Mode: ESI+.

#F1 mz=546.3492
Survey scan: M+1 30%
large, above 10% of base peak at m/z 546.3491 [precursor] 103.0394 [C4H7O3+] 89.0599 [C4H9O2+] 133.0872 [C6H13O3+] 117.0558 [C5H9O3+] 530.1948 529.2100 103.0761 [C5H11O2+] 529.3229 [C24H49O12+ loss of NH3] 147.1021 [C7H15O3+] 531.1979 341.1152 512.1957 161.0810 [C7H13O4+] 257.0921 147.0656 [C6H11O4+] 511.2005.
small, below 10% at m/z 544.3710.
Annotation: Ion C24H52NO12+, likely [M+NH4]+ of C24H48O12; structure open. Confidence 0.98. Retention 2.6 min. CE 20.
Structure candidates for C24H48O12 [M+NH4]+, most likely first: COC(=O)COCCOCCOCCOCCOCCOCCOCCOCCOCCOC(C)C, p=0.14 | CC(C)(C)OC(=O)COCCOCCOCCOCCOCCOCCOCCOCCOCCO, p=0.08 | COCCOCCOCCOCCOCCOCCOCCOCCOCCOCC(=O)OC(C)C (in silico), p=0.04 | something else, p=0.74

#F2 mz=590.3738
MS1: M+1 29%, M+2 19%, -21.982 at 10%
large, above 10% of base peak at m/z 590.3771 [precursor] 89.0598 [C4H9O2+] 103.0390 [C4H7O3+] 133.0866 [C6H13O3+] 117.0554 [C5H9O3+] 147.1019 [C7H15O3+] 103.0760 [C5H11O2+] 177.1133 [C8H17O4+] 588.4056 573.3538 [C26H53O13+ loss of NH3] 191.1288 [C9H19O4+] 205.1438 [C10H21O4+] 147.0653 [C6H11O4+].
small, below 10% at m/z 131.0713 [C6H11O3+].
Annotation: Ion C26H56NO13+, likely [M+NH4]+ of C26H52O13; structure open. Confidence 0.96. Retention 2.6 min. CE 20.
Structure candidates for C26H52O13 [M+NH4]+, most likely first: COC(=O)COCCOCCOCCOCCOCCOCCOCCOCCOCCOCCOC(C)C, p=0.07 | CC(C)(C)OC(=O)COCCOCCOCCOCCOCCOCCOCCOCCOCCOCCO, p=0.05 | something else, p=0.88

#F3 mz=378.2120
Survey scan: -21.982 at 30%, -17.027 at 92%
large, above 10% of base peak at m/z 229.1446 [C12H21O4+] 89.0604 [C4H9O2+] 215.1285 362.2231 133.0876 [C6H13O3+] 173.0827 [C8H13O4+] 230.1474 143.0713 [C7H11O3+] 201.1137 [C10H17O4+] 115.0395 [C5H7O3+].
small, below 10% at m/z 362.7233 69.0706 [C5H9+] 129.0552 [C6H9O3+] 247.1542 [C12H23O5+] 125.0973 [C8H13O+] 177.1129 [C8H17O4+] 243.1564 [C11H24NaO4+] 361.1857 [C15H30NaO8+ loss of NH3].
Annotation: The ion is C15H33NNaO8+. This ion alone may not settle the call. Confidence 0.93. Retention 2.6 min. CE 20.

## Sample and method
Source: Homo sapiens
Instrument: Bruker Impact II QqTOF
Material: serum
Method: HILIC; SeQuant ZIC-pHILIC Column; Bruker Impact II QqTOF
Clinical group: compensated NAFLD-related cirrhosis
Run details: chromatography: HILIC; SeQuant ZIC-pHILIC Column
Project: Cirrhosis-related metabolomics study
